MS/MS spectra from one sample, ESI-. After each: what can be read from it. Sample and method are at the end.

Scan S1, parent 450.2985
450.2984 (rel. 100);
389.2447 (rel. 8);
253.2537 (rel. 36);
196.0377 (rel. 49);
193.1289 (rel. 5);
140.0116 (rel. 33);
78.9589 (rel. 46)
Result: Composition C22H45NO6P-; not identified further. Class: Glycerophospholipids. Confidence 1.00. RT 7.6 min. Energy setting: 30.
Assigned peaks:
  78.9589 = O3P-
  140.0116 = C2H7NO4P-
  196.0377 = C5H11NO5P-
  253.2537 = C17H33O-
  389.2447 = C20H38O5P- (loss of C2H7NO)
  450.2984 = C22H45NO6P- (precursor)

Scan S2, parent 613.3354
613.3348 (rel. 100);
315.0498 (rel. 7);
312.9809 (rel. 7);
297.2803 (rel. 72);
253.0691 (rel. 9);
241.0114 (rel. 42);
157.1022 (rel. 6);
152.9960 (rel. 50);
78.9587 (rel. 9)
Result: [M-H]- of LPI 19:0, C28H55O12P (rule-based lipid annotation). RT 7.2 min. Energy setting: 30.
Assigned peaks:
  78.9587 = O3P-
  152.9960 = C3H6O5P-
  157.1022 = C12H13-
  241.0114 = C6H10O8P-
  297.2803 = C19H37O2-
  613.3348 = C28H54O12P- (precursor)

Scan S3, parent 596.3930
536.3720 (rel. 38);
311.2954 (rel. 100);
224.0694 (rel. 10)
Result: [M+HCOO]- of LPC 20:0, C28H58NO7P (rule-based lipid annotation). The spectrum gives chain length, not branching or attachment site. RT 9.3 min. Energy setting: 30.
Assigned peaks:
  224.0694 = C7H15NO5P-
  311.2954 = C20H39O2-
  536.3720 = C27H55NO7P- (loss of C2H4O2)

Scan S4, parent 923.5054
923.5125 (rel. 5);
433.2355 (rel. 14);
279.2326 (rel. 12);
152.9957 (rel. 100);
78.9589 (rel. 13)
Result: DLCL 36:4, CCCCCC=CC=CCCCCCCCCC(=O)OCC(O)COP(=O)(O)OCC(O)COP(=O)(O)OCC(O)COC(=O)CCCCCCCCC=CC=CCCCCC or a close isomer (C45H82O15P2, [M-H]-). Confidence 0.99. RT 9.3 min. Energy setting: 30.
Assigned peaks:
  78.9589 = O3P-
  152.9957 = C3H6O5P-
  279.2326 = C18H31O2-
  433.2355 = C21H38O7P-
  923.5125 = C45H81O15P2- (precursor)
Structure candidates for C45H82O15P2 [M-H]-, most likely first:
  42% DLCL 36:4, CCCCCC=CC=CCCCCCCCCC(=O)OCC(O)COP(=O)(O)OCC(O)COP(=O)(O)OCC(O)COC(=O)CCCCCCCCC=CC=CCCCCC
  58% none of these

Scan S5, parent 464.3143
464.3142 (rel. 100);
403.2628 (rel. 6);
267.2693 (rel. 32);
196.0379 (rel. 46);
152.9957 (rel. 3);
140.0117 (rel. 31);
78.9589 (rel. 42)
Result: Composition C23H47NO6P-; not identified further. Confidence 1.00. RT 8.6 min. Energy setting: 30.
Assigned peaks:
  78.9589 = O3P-
  140.0117 = C2H7NO4P-
  152.9957 = C3H6O5P-
  196.0379 = C5H11NO5P-
  267.2693 = C18H35O-
  403.2628 = C21H40O5P- (loss of C2H7NO)
  464.3142 = C23H47NO6P- (precursor)

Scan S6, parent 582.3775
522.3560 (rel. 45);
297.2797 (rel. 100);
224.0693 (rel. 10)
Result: Lipid: LPC 19:0 (C27H56NO7P, [M+HCOO]-). The spectrum gives chain length, not branching or attachment site. RT 8.4 min. Energy setting: 30.
Assigned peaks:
  224.0693 = C7H15NO5P-
  297.2797 = C19H37O2-
  522.3560 = C26H53NO7P- (loss of C2H4O2)

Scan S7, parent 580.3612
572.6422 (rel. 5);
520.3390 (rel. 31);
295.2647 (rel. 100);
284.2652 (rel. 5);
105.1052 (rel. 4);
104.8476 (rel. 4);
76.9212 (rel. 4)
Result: Lipid: LPC 19:1 (C27H54NO7P, [M+HCOO]-). RT 6.9 min. Energy setting: 30.
Assigned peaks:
  295.2647 = C19H35O2-
  520.3390 = C26H51NO7P- (loss of C2H4O2)

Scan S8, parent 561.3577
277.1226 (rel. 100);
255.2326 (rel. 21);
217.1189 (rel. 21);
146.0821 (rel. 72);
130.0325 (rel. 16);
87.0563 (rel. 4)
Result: Composition C28H53N2O7S-; not identified further. Confidence 0.91. RT 8.8 min. Energy setting: 30.
Assigned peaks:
  87.0563 = C3H7N2O-
  130.0325 = C5H8NOS-
  146.0821 = C6H12NO3-
  217.1189 = C9H17N2O4-
  255.2326 = C16H31O2-

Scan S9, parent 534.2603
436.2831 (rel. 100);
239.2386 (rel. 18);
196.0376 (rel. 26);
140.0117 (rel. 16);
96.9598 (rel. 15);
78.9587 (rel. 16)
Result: The ion is best explained as C21H46NO10P2-. RT 6.9 min. Energy setting: 30.
Assigned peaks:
  78.9587 = O3P-
  140.0117 = C2H7NO4P-
  196.0376 = C5H11NO5P-
  239.2386 = C16H31O-
  436.2831 = C21H43NO6P- (loss of H3PO4)

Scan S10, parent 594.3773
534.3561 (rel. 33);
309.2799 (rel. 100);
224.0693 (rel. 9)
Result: Lipid: LPC 20:1 (C28H56NO7P, [M+HCOO]-). The chain is known only by its carbons and double bonds. RT 7.7 min. Energy setting: 30.
Assigned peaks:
  224.0693 = C7H15NO5P-
  309.2799 = C20H37O2-
  534.3561 = C27H53NO7P- (loss of C2H4O2)

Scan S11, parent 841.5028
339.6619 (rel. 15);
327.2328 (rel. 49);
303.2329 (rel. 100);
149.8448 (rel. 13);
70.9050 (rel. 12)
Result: Best ion formula, uncertain: C48H74O10P-. RT 11.1 min. Energy setting: 30.
Assigned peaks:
  303.2329 = C20H31O2-
  327.2328 = C22H31O2-

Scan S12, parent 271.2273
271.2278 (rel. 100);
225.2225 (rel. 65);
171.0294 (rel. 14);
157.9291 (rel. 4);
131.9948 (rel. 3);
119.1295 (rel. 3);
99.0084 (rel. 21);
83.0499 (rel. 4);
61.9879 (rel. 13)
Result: Composition C16H31O3-; not identified further. Confidence 1.00. RT 7.5 min. Energy setting: 30.
Assigned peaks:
  83.0499 = C5H7O-
  225.2225 = C15H29O- (loss of CH2O2)
  271.2278 = C16H31O3- (precursor)

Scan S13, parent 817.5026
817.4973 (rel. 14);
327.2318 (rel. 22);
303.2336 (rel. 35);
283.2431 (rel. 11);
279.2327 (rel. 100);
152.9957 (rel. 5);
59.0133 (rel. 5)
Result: phosphatidylglycerol (or its isomer BMP); PG 40:8; C46H75O10P; [M-H]-. Sum composition; the individual chains are not resolved. RT 11.5 min. Energy setting: 30.
Assigned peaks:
  59.0133 = C2H3O2-
  152.9957 = C3H6O5P-
  279.2327 = C18H31O2-
  283.2431 = C21H31-
  303.2336 = C20H31O2-
  327.2318 = C22H31O2-
  817.4973 = C46H74O10P- (precursor)

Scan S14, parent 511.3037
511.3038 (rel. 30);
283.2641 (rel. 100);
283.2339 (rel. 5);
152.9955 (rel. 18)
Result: Level 3: LPG 18:0 | C24H49O9P | [M-H]-. The spectrum gives chain length, not branching or attachment site. RT 7.0 min. Energy setting: 30.
Assigned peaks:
  152.9955 = C3H6O5P-
  283.2641 = C18H35O2-
  511.3038 = C24H48O9P- (precursor)

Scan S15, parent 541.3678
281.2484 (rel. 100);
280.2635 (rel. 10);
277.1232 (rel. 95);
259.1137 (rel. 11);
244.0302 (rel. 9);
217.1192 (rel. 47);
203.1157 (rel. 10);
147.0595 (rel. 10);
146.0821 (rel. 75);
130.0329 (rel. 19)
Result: C29H53N2O5S-; most likely C29H54N2O5S as [M-H]-. No structure assigned. Confidence 0.94. RT 8.9 min. Energy setting: 30.
Assigned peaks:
  130.0329 = C5H8NOS-
  146.0821 = C6H12NO3-
  147.0595 = C5H11N2OS-
  217.1192 = C9H17N2O4-
  280.2635 = C18H34NO-
  281.2484 = C18H33O2-

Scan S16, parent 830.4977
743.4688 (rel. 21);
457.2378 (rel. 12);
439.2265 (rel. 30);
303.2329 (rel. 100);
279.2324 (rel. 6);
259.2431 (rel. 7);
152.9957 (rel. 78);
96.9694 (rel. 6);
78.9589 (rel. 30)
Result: Level 3: PS 20:4_20:4 | C46H74NO10P | [M-H]-. RT 12.6 min. Energy setting: 30.
Assigned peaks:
  78.9589 = O3P-
  96.9694 = H2O4P-
  152.9957 = C3H6O5P-
  259.2431 = C19H31-
  279.2324 = C18H31O2-
  303.2329 = C20H31O2-
  457.2378 = C26H36NO4P-•

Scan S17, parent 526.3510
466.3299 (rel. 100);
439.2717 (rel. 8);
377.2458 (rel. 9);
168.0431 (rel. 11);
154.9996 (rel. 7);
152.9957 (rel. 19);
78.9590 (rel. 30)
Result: Composition C25H53NO8P-; not identified further. Class: Glycerophospholipids. Confidence 0.98. RT 6.7 min. Energy setting: 30.
Assigned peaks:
  78.9590 = O3P-
  152.9957 = C3H6O5P-
  168.0431 = C4H11NO4P-
  377.2458 = C19H38O5P-
  466.3299 = C23H49NO6P- (loss of C2H4O2)

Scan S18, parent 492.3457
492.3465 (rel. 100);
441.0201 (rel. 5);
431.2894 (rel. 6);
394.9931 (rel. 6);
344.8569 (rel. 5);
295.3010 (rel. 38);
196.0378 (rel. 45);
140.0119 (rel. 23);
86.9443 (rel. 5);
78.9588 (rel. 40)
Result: Composition C25H51NO6P-; not identified further. Class: Glycerophospholipids. Confidence 1.00. RT 10.5 min. Energy setting: 30.
Assigned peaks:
  78.9588 = O3P-
  140.0119 = C2H7NO4P-
  196.0378 = C5H11NO5P-
  295.3010 = C20H39O-
  492.3465 = C25H51NO6P- (precursor)

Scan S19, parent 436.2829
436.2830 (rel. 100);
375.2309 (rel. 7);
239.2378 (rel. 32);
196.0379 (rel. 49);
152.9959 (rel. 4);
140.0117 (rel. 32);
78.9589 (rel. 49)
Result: Composition C21H43NO6P-; not identified further. Class: Glycerophospholipids. Confidence 1.00. RT 7.0 min. Energy setting: 30.
Assigned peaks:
  78.9589 = O3P-
  140.0117 = C2H7NO4P-
  152.9959 = C3H6O5P-
  196.0379 = C5H11NO5P-
  239.2378 = C16H31O-
  375.2309 = C19H36O5P- (loss of C2H7NO)
  436.2830 = C21H43NO6P- (precursor)

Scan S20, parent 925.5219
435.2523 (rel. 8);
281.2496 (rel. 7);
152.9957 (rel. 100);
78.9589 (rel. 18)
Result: C45H83O15P2-; most likely C45H84O15P2 as [M-H]-. No structure assigned. Confidence 0.92. RT 10.9 min. Energy setting: 30.
Assigned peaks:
  78.9589 = O3P-
  152.9957 = C3H6O5P-
Structure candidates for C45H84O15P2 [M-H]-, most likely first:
  30% CCCCCC=CCC=CCCCCCCCC(=O)OCC(O)COP(=O)(O)OCC(O)COP(=O)(O)OCC(O)COC(=O)CCCCCCCCCC=CCCCCCC
  5% CCCCCC=CCC=CCCCCCCCCCC(=O)OCC(O)COP(=O)(O)OCC(O)COP(=O)(O)OCC(O)COC(=O)CCCCCCCC=CCCCCCC
  65% none of these

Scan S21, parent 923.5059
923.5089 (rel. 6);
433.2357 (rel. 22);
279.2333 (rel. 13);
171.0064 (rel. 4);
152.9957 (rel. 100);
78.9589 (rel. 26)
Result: Level 3: C45H82O15P2 | [M-H]- | *OCC(O)COP(=O)(O)OCC(O)COP(=O)(O)OCC(O)CO* with * = 2 chains, 36:4 in total or isomer. Sum composition; the individual chains are not resolved. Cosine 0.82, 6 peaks. RT 9.8 min. Energy setting: 30.
Assigned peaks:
  78.9589 = O3P-
  152.9957 = C3H6O5P-
  171.0064 = C3H8O6P-
  279.2333 = C18H31O2-
  433.2357 = C21H38O7P-
  923.5089 = C45H81O15P2- (precursor)

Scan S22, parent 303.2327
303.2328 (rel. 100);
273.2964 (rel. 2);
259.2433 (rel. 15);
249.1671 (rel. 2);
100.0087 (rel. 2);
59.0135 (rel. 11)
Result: C20H31O2-; most likely C20H32O2 as [M-H]-. No structure assigned. Confidence 0.93. RT 8.5 min. Energy setting: 30.
Assigned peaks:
  59.0135 = C2H3O2-
  259.2433 = C19H31- (loss of CO2)
  303.2328 = C20H31O2- (precursor)

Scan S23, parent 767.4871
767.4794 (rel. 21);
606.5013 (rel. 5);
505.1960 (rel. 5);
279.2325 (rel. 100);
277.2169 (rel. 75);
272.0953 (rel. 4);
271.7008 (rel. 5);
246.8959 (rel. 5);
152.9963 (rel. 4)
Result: Lipid: PG 18:2_18:3 (C42H73O10P, [M-H]-). RT 10.9 min. Energy setting: 30.
Assigned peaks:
  152.9963 = C3H6O5P-
  277.2169 = C18H29O2-
  279.2325 = C18H31O2-
  767.4794 = C42H72O10P- (precursor)

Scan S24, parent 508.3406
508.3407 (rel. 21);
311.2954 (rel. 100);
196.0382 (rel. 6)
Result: Level 3: LPE 20:0 | C25H52NO7P | [M-H]-. RT 9.7 min. Energy setting: 30.
Assigned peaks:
  196.0382 = C5H11NO5P-
  311.2954 = C20H39O2-
  508.3407 = C25H51NO7P- (precursor)

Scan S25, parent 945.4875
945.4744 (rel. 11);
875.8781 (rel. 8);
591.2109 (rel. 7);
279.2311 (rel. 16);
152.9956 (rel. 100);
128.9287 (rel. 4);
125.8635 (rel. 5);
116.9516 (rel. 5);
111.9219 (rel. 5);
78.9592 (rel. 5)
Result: DLCL 36:4, CCCCCC=CC=CCCCCCCCCC(=O)OCC(O)COP(=O)(O)OCC(O)COP(=O)(O)OCC(O)COC(=O)CCCCCCCCC=CC=CCCCCC or a close isomer (C45H82O15P2, [M+Na-2H]-). This ion alone may not settle the call. Confidence 0.91. RT 9.1 min. Energy setting: 30.
Assigned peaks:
  78.9592 = O3P-
  279.2311 = C16H32NaO2-

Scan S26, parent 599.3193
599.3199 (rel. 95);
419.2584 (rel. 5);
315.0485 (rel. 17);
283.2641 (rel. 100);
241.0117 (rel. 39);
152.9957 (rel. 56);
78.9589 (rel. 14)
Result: Fragments are those of a lysophosphatidylinositol. Mass fits LPI 18:0, C27H53O12P, as [M-H]-. RT 6.6 min. Energy setting: 30.
Assigned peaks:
  78.9589 = O3P-
  152.9957 = C3H6O5P-
  241.0117 = C6H10O8P-
  283.2641 = C18H35O2-
  315.0485 = C9H16O10P-
  599.3199 = C27H52O12P- (precursor)

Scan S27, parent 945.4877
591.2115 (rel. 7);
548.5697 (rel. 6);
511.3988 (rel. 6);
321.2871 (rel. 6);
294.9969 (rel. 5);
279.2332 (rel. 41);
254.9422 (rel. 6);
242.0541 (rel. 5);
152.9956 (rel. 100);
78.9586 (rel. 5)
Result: DLCL 36:4, CCCCCC=CC=CCCCCCCCCC(=O)OCC(O)COP(=O)(O)OCC(O)COP(=O)(O)OCC(O)COC(=O)CCCCCCCCC=CC=CCCCCC or a close isomer (C45H82O15P2, [M+Na-2H]-). This ion alone may not settle the call. Confidence 0.91. RT 9.5 min. Energy setting: 30.
Assigned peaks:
  78.9586 = O3P-
  279.2332 = C18H31O2-
  294.9969 = C3H14NaO10P2-

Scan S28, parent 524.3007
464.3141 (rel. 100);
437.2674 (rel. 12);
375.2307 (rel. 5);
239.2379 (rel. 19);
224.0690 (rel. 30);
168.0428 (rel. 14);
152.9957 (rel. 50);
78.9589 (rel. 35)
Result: Composition C24H47NO9P-; not identified further. Confidence 1.00. RT 6.6 min. Energy setting: 30.
Assigned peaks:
  78.9589 = O3P-
  152.9957 = C3H6O5P-
  168.0428 = C4H11NO4P-
  224.0690 = C7H15NO5P-
  239.2379 = C16H31O-
  375.2307 = C19H36O5P-
  437.2674 = C21H42O7P- (loss of C3H5NO2)

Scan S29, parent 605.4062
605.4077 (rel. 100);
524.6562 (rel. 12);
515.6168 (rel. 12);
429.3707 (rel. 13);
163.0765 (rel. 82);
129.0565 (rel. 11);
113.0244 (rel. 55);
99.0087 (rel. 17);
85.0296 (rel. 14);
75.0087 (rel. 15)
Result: C35H57O8-; most likely C35H58O8 as [M-H]-. No structure assigned. Confidence 0.92. RT 11.2 min. Energy setting: 30.
Assigned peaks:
  75.0087 = C2H3O3-
  85.0296 = C4H5O2-
  99.0087 = C4H3O3-
  113.0244 = C5H5O3-
  129.0565 = C6H9O3-
  163.0765 = C10H11O2-
  605.4077 = C35H57O8- (precursor)
Structure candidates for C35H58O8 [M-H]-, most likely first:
  18% Cc1c(C)c2c(c(C)c1OC1OC(C(=O)O)C(O)C(O)C1O)CCC(C)(CCCC(C)CCCC(C)CCCC(C)C)O2 (in silico)
  82% none of these

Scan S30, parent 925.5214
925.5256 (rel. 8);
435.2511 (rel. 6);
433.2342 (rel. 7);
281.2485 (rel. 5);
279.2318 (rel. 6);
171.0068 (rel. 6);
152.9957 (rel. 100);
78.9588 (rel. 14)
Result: C45H83O15P2-; most likely C45H84O15P2 as [M-H]-. No structure assigned. Confidence 0.92. RT 10.5 min. Energy setting: 30.
Assigned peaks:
  78.9588 = O3P-
  152.9957 = C3H6O5P-
  171.0068 = C3H8O6P-
  279.2318 = C18H31O2-
  281.2485 = C18H33O2-
  435.2511 = C21H40O7P-
  925.5256 = C45H83O15P2- (precursor)
Structure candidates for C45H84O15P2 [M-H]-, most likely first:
  30% CCCCCC=CCC=CCCCCCCCC(=O)OCC(O)COP(=O)(O)OCC(O)COP(=O)(O)OCC(O)COC(=O)CCCCCCCCCC=CCCCCCC
  5% CCCCCC=CCC=CCCCCCCCCCC(=O)OCC(O)COP(=O)(O)OCC(O)COP(=O)(O)OCC(O)COC(=O)CCCCCCCC=CCCCCCC
  65% none of these

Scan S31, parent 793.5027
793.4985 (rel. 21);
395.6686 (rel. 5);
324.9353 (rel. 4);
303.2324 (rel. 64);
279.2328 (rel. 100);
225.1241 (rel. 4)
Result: C44H74O10P-; most likely C44H75O10P as [M-H]-. No structure assigned. Class: Glycerophospholipids. Confidence 0.91. RT 12.0 min. Energy setting: 30.
Assigned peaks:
  279.2328 = C18H31O2-
  303.2324 = C20H31O2-
  793.4985 = C44H74O10P- (precursor)

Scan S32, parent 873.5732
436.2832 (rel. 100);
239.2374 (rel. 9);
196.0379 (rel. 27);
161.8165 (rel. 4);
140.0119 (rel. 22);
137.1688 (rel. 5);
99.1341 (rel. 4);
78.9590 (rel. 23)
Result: Composition C42H87N2O12P2-; not identified further. Confidence 0.98. RT 6.9 min. Energy setting: 30.
Assigned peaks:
  78.9590 = O3P-
  140.0119 = C2H7NO4P-
  196.0379 = C5H11NO5P-
  239.2374 = C16H31O-
  436.2832 = C21H43NO6P-

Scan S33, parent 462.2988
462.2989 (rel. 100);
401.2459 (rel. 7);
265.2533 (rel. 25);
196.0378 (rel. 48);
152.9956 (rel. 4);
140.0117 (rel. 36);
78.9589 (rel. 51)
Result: Composition C23H45NO6P-; not identified further. Confidence 1.00. RT 7.1 min. Energy setting: 30.
Assigned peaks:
  78.9589 = O3P-
  140.0117 = C2H7NO4P-
  152.9956 = C3H6O5P-
  196.0378 = C5H11NO5P-
  265.2533 = C18H33O-
  401.2459 = C21H38O5P- (loss of C2H7NO)
  462.2989 = C23H45NO6P- (precursor)

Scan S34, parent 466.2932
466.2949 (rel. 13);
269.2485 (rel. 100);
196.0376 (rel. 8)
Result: Fragments are those of a lysophosphatidylethanolamine. Mass fits LPE 17:0, C22H46NO7P, as [M-H]-. RT 7.0 min. Energy setting: 30.
Assigned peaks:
  196.0376 = C5H11NO5P-
  269.2485 = C17H33O2-
  466.2949 = C22H45NO7P- (precursor)

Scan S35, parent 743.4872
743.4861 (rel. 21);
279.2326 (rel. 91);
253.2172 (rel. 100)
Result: C40H72O10P-; most likely C40H73O10P as [M-H]-. No structure assigned. Class: Glycerophospholipids. Confidence 1.00. RT 11.9 min. Energy setting: 30.
Assigned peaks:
  253.2172 = C16H29O2-
  279.2326 = C18H31O2-
  743.4861 = C40H72O10P- (precursor)

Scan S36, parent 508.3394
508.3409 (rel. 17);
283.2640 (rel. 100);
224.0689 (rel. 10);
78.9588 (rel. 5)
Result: C25H51NO7P-; most likely C25H52NO7P as [M-H]-. No structure assigned. Class: Glycerophospholipids. Confidence 0.99. RT 7.6 min. Energy setting: 30.
Assigned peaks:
  78.9588 = O3P-
  224.0689 = C7H15NO5P-
  283.2640 = C18H35O2-
  508.3409 = C25H51NO7P- (precursor)
Structure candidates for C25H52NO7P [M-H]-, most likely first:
  47% CCCCCCCCCCCCCCCCCC(=O)OCC(O)COP(=O)(O)OCCN(C)C
  53% none of these

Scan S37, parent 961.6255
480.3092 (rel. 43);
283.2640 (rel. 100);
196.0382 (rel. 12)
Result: Composition C46H95N2O14P2-; not identified further. Confidence 0.91. RT 7.9 min. Energy setting: 30.
Assigned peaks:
  196.0382 = C5H11NO5P-
  283.2640 = C18H35O2-
  480.3092 = C23H47NO7P-

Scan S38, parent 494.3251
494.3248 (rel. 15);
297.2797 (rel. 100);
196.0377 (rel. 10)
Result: LPE 19:0, C24H50NO7P, [M-H]-; lysophosphatidylethanolamine by its class-specific fragments. Branching and the place of the chain on the backbone are not determined. RT 8.8 min. Energy setting: 30.
Assigned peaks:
  196.0377 = C5H11NO5P-
  297.2797 = C19H37O2-
  494.3248 = C24H49NO7P- (precursor)

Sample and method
Instrument: Thermo Q Exactive Orbitrap
Preparation in this study: Heart tissue (15 mg) extracted with 90% isopropanol, dried, reconstituted in acetonitrile/isopropanol/water with Splash Lipidomix standards. C18 reversed-phase UHPLC, Q Exactive Orbitrap, data-dependent MS/MS, positive and negative mode in separate runs.
Study design: Heart lipidomics of wild type and CHCHD10 S55L heterozygous knock-in mice fed a control or high fat diet from in utero until 75 days. The study tests how high fat diet alters the heart lipid profile in mutant versus wild type mice.
Run type: pooled QC
Method: negative mode
This injection: chromatography: Reversed phase; Imtakt Cadenza CD-C18 (150 x 2.1mm, 3um); material: Heart
Data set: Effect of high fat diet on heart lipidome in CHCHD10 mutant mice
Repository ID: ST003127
